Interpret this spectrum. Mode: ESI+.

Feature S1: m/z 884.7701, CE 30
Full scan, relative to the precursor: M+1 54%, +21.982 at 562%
93.0698/37 C7H9+
95.0856/100 C7H11+
97.1011/41 C7H13+
109.1011/65 C8H13+
135.1168/69 C10H15+
228.9680/36
277.2164/44 C18H29O2+
429.9267/30
430.4627/32
549.4877/48 C35H65O4+
591.5291/48
615.5142/38
642.4513/42
762.7661/36
Identity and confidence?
Best ion formula, uncertain: C56H102NO6+. Elutes at 20.0 min.

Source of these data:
Sample origin: Caenorhabditis elegans
MS platform: Thermo Orbitrap ID-X Tribrid
Study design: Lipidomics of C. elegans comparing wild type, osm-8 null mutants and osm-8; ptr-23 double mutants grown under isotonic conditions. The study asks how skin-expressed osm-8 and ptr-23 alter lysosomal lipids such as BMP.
Medium: NGM plates with OP50, 51 mM NaCl
Time: day 1 adult
Method: positive mode lipidomics, C18
Material: whole worms (day 1 adults)
Genotype: wild type
Project: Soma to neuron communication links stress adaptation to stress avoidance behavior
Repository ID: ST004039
